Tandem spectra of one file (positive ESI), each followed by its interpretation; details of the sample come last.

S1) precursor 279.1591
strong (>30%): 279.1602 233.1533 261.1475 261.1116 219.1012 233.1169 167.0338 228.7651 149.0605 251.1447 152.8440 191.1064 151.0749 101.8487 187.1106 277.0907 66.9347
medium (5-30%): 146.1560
The ion is C16H23O4+. Observed at 0.3 min.
Fragment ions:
- 151.0749 C9H11O2+
- 167.0338 C8H7O4+
- 187.1106 C13H15O+ (loss of C3H8O3)
- 191.1064 C12H15O2+ (loss of C4H8O2)
- 219.1012 C13H15O3+ (loss of C3H8O)
- 233.1169 C14H17O3+ (loss of C2H6O)
- 233.1533 C15H21O2+ (loss of CH2O2)
- 261.1475 C16H21O3+ (loss of H2O)
- 279.1602 C16H23O4+ (precursor)

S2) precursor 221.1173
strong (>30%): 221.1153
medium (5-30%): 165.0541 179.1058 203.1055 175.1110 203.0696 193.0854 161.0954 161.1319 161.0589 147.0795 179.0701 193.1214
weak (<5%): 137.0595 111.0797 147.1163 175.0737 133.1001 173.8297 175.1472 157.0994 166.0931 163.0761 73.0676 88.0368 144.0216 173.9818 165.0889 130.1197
The ion is C13H17O3+. Observed at 0.1 min.
Fragment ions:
- 111.0797 C7H11O+
- 133.1001 C10H13+ (loss of C3H4O3)
- 137.0595 C8H9O2+ (loss of C5H8O)
- 147.0795 C10H11O+ (loss of C3H6O2)
- 147.1163 C11H15+ (loss of C2H2O3)
- 157.0994 C12H13+ (loss of CH2O2 + H2O)
- 161.0589 C10H9O2+ (loss of C3H8O)
- 161.0954 C11H13O+ (loss of C2H4O2)
- 165.0541 C9H9O3+ (loss of C4H8)
- 175.0737 C11H11O2+ (loss of C2H6O)
- 175.1110 C12H15O+ (loss of CH2O2)
- 179.0701 C10H11O3+ (loss of C3H6)
- 179.1058 C11H15O2+ (loss of C2H2O)
- 193.0854 C11H13O3+ (loss of C2H4)
- 193.1214 C12H17O2+ (loss of CO)
- 203.1055 C13H15O2+ (loss of H2O)
- 221.1153 C13H17O3+ (precursor)

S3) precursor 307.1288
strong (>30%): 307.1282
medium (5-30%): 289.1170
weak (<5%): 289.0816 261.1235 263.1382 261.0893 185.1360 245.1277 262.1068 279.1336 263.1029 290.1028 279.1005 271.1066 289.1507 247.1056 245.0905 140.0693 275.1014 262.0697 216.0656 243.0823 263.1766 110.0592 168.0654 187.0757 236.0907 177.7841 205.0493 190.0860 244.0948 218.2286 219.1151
The ion is C15H19N2O5+. Observed at 1.5 min.
Fragment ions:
- 140.0693 C7H10NO2+
- 245.0905 C13H13N2O3+ (loss of C2H6O2)
- 245.1277 C14H17N2O2+ (loss of CH2O3)
- 247.1056 C13H15N2O3+ (loss of C2H4O2)
- 262.0697 C13H12NO5+ (loss of C2H7N)
- 262.1068 C14H16NO4+ (loss of CH3NO)
- 263.1382 C14H19N2O3+ (loss of CO2)
- 271.1066 C15H15N2O3+ (loss of 2 H2O)
- 275.1014 C14H15N2O4+ (loss of CH4O)
- 289.1170 C15H17N2O4+ (loss of H2O)
- 307.1282 C15H19N2O5+ (precursor)

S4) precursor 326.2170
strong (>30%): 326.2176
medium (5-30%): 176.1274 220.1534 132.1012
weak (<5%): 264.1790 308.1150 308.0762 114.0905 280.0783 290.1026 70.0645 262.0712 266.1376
Likely formula C14H31NO7 ([M+H]+, ion C14H32NO7+). Observed at 1.4 min.
Fragment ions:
- 70.0645 C4H8N+
- 114.0905 C6H12NO+
- 132.1012 C6H14NO2+
- 176.1274 C8H18NO3+
- 220.1534 C10H22NO4+
- 264.1790 C12H26NO5+ (loss of C2H6O2)
- 326.2176 C14H32NO7+ (precursor)
Ranked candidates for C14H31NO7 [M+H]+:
- OCCOCCOCCNCCOCCOCCOCCO: 41%
- OCCOCCOCCN(CCOCCO)CCOCCO: 21%
- 2-[bis[2-[2-(2-hydroxyethoxy)ethoxy]ethyl]amino]ethanol, OCCOCCOCCN(CCO)CCOCCOCCO: 12%
- OCCOCCNCCOCCOCCOCCOCCO: 4%
- OCCOCCOCCOCCN(CCO)CCOCCO: 4%
- not listed: 18%

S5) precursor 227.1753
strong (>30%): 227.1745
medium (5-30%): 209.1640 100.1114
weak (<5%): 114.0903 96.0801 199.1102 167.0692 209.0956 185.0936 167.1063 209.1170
The ion is C12H23N2O2+. Observed at 0.7 min.
Fragment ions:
- 96.0801 C6H10N+
- 100.1114 C6H14N+
- 114.0903 C6H12NO+
- 209.1640 C12H21N2O+ (loss of H2O)
- 227.1745 C12H23N2O2+ (precursor)

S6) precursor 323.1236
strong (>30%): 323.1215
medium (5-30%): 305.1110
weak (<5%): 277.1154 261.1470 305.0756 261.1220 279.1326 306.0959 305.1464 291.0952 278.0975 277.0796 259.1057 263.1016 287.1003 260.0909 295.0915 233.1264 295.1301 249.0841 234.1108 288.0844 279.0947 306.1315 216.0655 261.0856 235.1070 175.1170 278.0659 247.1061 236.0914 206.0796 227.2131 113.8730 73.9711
The ion is C15H19N2O6+. Observed at 1.4 min.
Fragment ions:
- 233.1264 C13H17N2O2+ (loss of C2H2O4)
- 234.1108 C13H16NO3+ (loss of C2H3NO3)
- 259.1057 C14H15N2O3+ (loss of CH2O2 + H2O)
- 260.0909 C14H14NO4+ (loss of CH5NO2)
- 261.1220 C14H17N2O3+ (loss of CH2O3)
- 263.1016 C13H15N2O4+ (loss of C2H4O2)
- 277.0796 C13H13N2O5+ (loss of C2H6O)
- 279.1326 C14H19N2O4+ (loss of CO2)
- 287.1003 C15H15N2O4+ (loss of 2 H2O)
- 288.0844 C15H14NO5+ (loss of H2O + NH3)
- 291.0952 C14H15N2O5+ (loss of CH4O)
- 295.0915 C13H15N2O6+ (loss of C2H4)
- 305.1110 C15H17N2O5+ (loss of H2O)
- 306.0959 C15H16NO6+ (loss of NH3)
- 323.1215 C15H19N2O6+ (precursor)

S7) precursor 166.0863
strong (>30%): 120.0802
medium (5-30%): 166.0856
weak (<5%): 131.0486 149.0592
Putatively Phenylalanine (C9H11NO2, [M+H]+): NC(Cc1ccccc1)C(=O)O. Belongs to Carboxylic acids and derivatives. Observed at 1.2 min.
Fragment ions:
- 120.0802 C8H10N+ (loss of CH2O2)
- 131.0486 C9H7O+ (loss of H2O + NH3)
- 149.0592 C9H9O2+ (loss of NH3)
- 166.0856 C9H12NO2+ (precursor)

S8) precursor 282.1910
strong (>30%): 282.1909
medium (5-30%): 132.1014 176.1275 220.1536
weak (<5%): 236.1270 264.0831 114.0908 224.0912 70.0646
Likely formula C12H27NO6 ([M+H]+, ion C12H28NO6+). Observed at 1.0 min.
Fragment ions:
- 114.0908 C6H12NO+
- 132.1014 C6H14NO2+
- 176.1275 C8H18NO3+
- 220.1536 C10H22NO4+ (loss of C2H6O2)
- 282.1909 C12H28NO6+ (precursor)

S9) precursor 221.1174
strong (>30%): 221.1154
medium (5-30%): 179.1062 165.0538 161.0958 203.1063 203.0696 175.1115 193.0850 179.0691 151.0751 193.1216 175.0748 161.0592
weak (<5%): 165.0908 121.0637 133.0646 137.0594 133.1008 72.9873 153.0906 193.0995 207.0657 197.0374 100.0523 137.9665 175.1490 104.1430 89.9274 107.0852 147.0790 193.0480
The ion is C13H17O3+. Observed at 0.3 min.
Fragment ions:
- 107.0852 C8H11+
- 121.0637 C8H9O+
- 133.0646 C9H9O+ (loss of C4H8O2)
- 133.1008 C10H13+ (loss of C3H4O3)
- 137.0594 C8H9O2+ (loss of C5H8O)
- 147.0790 C10H11O+ (loss of C3H6O2)
- 151.0751 C9H11O2+ (loss of C4H6O)
- 153.0906 C9H13O2+ (loss of C4H4O)
- 161.0592 C10H9O2+ (loss of C3H8O)
- 161.0958 C11H13O+ (loss of C2H4O2)
- 165.0538 C9H9O3+ (loss of C4H8)
- 165.0908 C10H13O2+ (loss of C3H4O)
- 175.0748 C11H11O2+ (loss of C2H6O)
- 175.1115 C12H15O+ (loss of CH2O2)
- 179.0691 C10H11O3+ (loss of C3H6)
- 179.1062 C11H15O2+ (loss of C2H2O)
- 193.0850 C11H13O3+ (loss of C2H4)
- 193.1216 C12H17O2+ (loss of CO)
- 203.1063 C13H15O2+ (loss of H2O)
- 221.1154 C13H17O3+ (precursor)

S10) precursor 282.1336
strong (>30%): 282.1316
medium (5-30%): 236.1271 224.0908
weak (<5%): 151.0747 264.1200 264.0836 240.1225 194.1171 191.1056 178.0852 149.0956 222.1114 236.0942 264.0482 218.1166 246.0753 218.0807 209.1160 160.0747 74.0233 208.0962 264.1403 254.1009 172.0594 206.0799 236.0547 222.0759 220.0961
Likely formula C14H19NO5 ([M+H]+, ion C14H20NO5+). Likely class: Carboxylic acids and derivatives. Observed at 1.5 min.
Fragment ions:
- 74.0233 C2H4NO2+
- 149.0956 C10H13O+
- 151.0747 C9H11O2+
- 160.0747 C10H10NO+
- 178.0852 C10H12NO2+
- 191.1056 C12H15O2+ (loss of C2H5NO3)
- 194.1171 C11H16NO2+ (loss of C3H4O3)
- 208.0962 C11H14NO3+ (loss of C3H6O2)
- 209.1160 C12H17O3+ (loss of C2H3NO2)
- 218.0807 C12H12NO3+ (loss of C2H8O2)
- 218.1166 C13H16NO2+ (loss of CH2O2 + H2O)
- 222.1114 C12H16NO3+ (loss of C2H4O2)
- 224.0908 C11H14NO4+ (loss of C3H6O)
- 236.1271 C13H18NO3+ (loss of CH2O2)
- 240.1225 C12H18NO4+ (loss of C2H2O)
- 282.1316 C14H20NO5+ (precursor)

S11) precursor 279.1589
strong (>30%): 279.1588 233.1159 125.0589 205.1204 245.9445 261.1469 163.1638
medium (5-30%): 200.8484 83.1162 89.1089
The ion is C16H23O4+. Observed at 0.0 min.
Fragment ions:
- 125.0589 C7H9O2+
- 205.1204 C13H17O2+ (loss of C3H6O2)
- 233.1159 C14H17O3+ (loss of C2H6O)
- 261.1469 C16H21O3+ (loss of H2O)
- 279.1588 C16H23O4+ (precursor)
Ranked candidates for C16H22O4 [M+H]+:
- 3-(2-adamantylidene)-4-ethoxy-4-oxobutanoic acid, CCOC(=O)C(CC(=O)O)=C1C2CC3CC(C2)CC1C3: 16%
- CCOC(=O)C(C)=C1CC2CC(C1)CC1(C2)OC=CO1: 4%
- CCCC1=CC=C(C(=O)OCC)C2(O)CCC(=O)C12C: 4%
- not listed: 76%

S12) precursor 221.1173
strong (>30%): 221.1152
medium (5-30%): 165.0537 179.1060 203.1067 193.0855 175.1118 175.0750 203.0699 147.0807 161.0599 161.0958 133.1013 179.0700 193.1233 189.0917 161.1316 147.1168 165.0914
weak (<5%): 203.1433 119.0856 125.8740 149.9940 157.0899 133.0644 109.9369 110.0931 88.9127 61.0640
The ion is C13H17O3+. Observed at 0.3 min.
Fragment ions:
- 61.0640 C3H9O+
- 119.0856 C9H11+
- 133.0644 C9H9O+ (loss of C4H8O2)
- 133.1013 C10H13+ (loss of C3H4O3)
- 147.1168 C11H15+ (loss of C2H2O3)
- 161.0958 C11H13O+ (loss of C2H4O2)
- 165.0537 C9H9O3+ (loss of C4H8)
- 175.0750 C11H11O2+ (loss of C2H6O)
- 175.1118 C12H15O+ (loss of CH2O2)
- 179.0700 C10H11O3+ (loss of C3H6)
- 179.1060 C11H15O2+ (loss of C2H2O)
- 193.0855 C11H13O3+ (loss of C2H4)
- 221.1152 C13H17O3+ (precursor)

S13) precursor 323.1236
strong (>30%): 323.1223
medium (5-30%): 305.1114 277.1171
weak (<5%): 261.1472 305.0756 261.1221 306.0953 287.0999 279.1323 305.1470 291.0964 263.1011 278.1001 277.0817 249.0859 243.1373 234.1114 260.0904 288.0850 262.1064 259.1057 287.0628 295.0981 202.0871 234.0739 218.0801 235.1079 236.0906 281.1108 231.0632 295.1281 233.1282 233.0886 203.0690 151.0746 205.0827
The ion is C15H19N2O6+. Observed at 1.5 min.
Fragment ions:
- 218.0801 C12H12NO3+
- 231.0632 C13H11O4+ (loss of C2H8N2O2)
- 234.0739 C12H12NO4+ (loss of C3H7NO2)
- 234.1114 C13H16NO3+ (loss of C2H3NO3)
- 236.0906 C12H14NO4+ (loss of C3H5NO2)
- 249.0859 C12H13N2O4+ (loss of C3H6O2)
- 259.1057 C14H15N2O3+ (loss of CH2O2 + H2O)
- 260.0904 C14H14NO4+ (loss of CH5NO2)
- 261.1221 C14H17N2O3+ (loss of CH2O3)
- 262.1064 C14H16NO4+ (loss of CH3NO2)
- 263.1011 C13H15N2O4+ (loss of C2H4O2)
- 277.1171 C14H17N2O4+ (loss of CH2O2)
- 278.1001 C14H16NO5+ (loss of CH3NO)
- 279.1323 C14H19N2O4+ (loss of CO2)
- 281.1108 C13H17N2O5+ (loss of C2H2O)
- 288.0850 C15H14NO5+ (loss of H2O + NH3)
- 291.0964 C14H15N2O5+ (loss of CH4O)
- 295.1281 C14H19N2O5+ (loss of CO)
- 305.1114 C15H17N2O5+ (loss of H2O)
- 306.0953 C15H16NO6+ (loss of NH3)
- 323.1223 C15H19N2O6+ (precursor)

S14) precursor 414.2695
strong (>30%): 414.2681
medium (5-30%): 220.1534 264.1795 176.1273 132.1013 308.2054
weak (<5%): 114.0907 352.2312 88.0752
Tentative composition C18H40NO9+. Observed at 0.7 min.
Fragment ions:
- 88.0752 C4H10NO+
- 114.0907 C6H12NO+
- 132.1013 C6H14NO2+
- 176.1273 C8H18NO3+
- 220.1534 C10H22NO4+
- 264.1795 C12H26NO5+
- 308.2054 C14H30NO6+
- 352.2312 C16H34NO7+ (loss of C2H6O2)
- 414.2681 C18H40NO9+ (precursor)

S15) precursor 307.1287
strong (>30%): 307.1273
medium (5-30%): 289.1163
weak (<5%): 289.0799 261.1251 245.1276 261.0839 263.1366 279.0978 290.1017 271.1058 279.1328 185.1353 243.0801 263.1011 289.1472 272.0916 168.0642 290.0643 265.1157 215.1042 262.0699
The ion is C15H19N2O5+. Observed at 1.5 min.
Fragment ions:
- 168.0642 C8H10NO3+
- 245.1276 C14H17N2O2+ (loss of CH2O3)
- 263.1011 C13H15N2O4+ (loss of C2H4O)
- 271.1058 C15H15N2O3+ (loss of 2 H2O)
- 279.1328 C14H19N2O4+ (loss of CO)
- 289.1163 C15H17N2O4+ (loss of H2O)
- 290.1017 C15H16NO5+ (loss of NH3)
- 307.1273 C15H19N2O5+ (precursor)

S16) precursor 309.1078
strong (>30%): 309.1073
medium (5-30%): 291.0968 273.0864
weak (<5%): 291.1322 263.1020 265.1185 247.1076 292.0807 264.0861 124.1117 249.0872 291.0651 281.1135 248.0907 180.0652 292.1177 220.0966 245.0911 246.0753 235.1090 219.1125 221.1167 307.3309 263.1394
The ion is C14H17N2O6+. Observed at 1.1 min.
Fragment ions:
- 124.1117 C8H14N+
- 180.0652 C9H10NO3+
- 248.0907 C13H14NO4+ (loss of CH3NO2)
- 263.1020 C13H15N2O4+ (loss of CH2O2)
- 264.0861 C13H14NO5+ (loss of CH3NO)
- 273.0864 C14H13N2O4+ (loss of 2 H2O)
- 291.0968 C14H15N2O5+ (loss of H2O)
- 292.0807 C14H14NO6+ (loss of NH3)
- 309.1073 C14H17N2O6+ (precursor)
Ranked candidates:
- Indicaxanthin, O=C([O-])C1=CC(=CC=[N+]2CCCC2C(=O)O)CC(C(=O)O)N1 as [M+H]+: 21%
- O=C(O)C1=NC(C(=O)O)CC(C=CNC(CCCO)C(=O)O)=C1 as [M+H-H2O]+: 4%
- not listed: 75%

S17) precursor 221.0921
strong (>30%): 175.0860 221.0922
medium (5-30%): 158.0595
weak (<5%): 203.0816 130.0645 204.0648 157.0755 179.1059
The ion is C11H13N2O3+. Likely class: Indoles and derivatives. Observed at 1.3 min.
Fragment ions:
- 130.0645 C9H8N+ (loss of C2H5NO3)
- 158.0595 C10H8NO+ (loss of CH5NO2)
- 175.0860 C10H11N2O+ (loss of CH2O2)
- 204.0648 C11H10NO3+ (loss of NH3)
- 221.0922 C11H13N2O3+ (precursor)

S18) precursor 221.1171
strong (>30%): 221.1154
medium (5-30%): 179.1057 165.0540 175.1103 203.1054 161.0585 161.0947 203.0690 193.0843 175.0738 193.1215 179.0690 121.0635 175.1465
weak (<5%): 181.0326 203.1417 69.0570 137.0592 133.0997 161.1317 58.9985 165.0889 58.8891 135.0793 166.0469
The ion is C13H17O3+. Observed at 0.5 min.
Fragment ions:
- 121.0635 C8H9O+
- 133.0997 C10H13+ (loss of C3H4O3)
- 135.0793 C9H11O+ (loss of C4H6O2)
- 137.0592 C8H9O2+ (loss of C5H8O)
- 161.0585 C10H9O2+ (loss of C3H8O)
- 161.0947 C11H13O+ (loss of C2H4O2)
- 165.0540 C9H9O3+ (loss of C4H8)
- 175.0738 C11H11O2+ (loss of C2H6O)
- 175.1103 C12H15O+ (loss of CH2O2)
- 179.0690 C10H11O3+ (loss of C3H6)
- 179.1057 C11H15O2+ (loss of C2H2O)
- 193.0843 C11H13O3+ (loss of C2H4)
- 193.1215 C12H17O2+ (loss of CO)
- 203.1054 C13H15O2+ (loss of H2O)
- 221.1154 C13H17O3+ (precursor)

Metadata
Source given for the study: environmental samples
MS platform: LTQ Orbitrap Elite
Preparation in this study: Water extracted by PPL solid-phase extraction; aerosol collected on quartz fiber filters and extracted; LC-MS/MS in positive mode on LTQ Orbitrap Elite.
Sample metadata: method: LC-MS/MS positive mode, LTQ Orbitrap Elite; setting: pier ocean water; extract: PPL solid-phase extraction; material: seawater or river water; latitude and longitude as deposited: 32.87 N, 117.26 W
Dataset: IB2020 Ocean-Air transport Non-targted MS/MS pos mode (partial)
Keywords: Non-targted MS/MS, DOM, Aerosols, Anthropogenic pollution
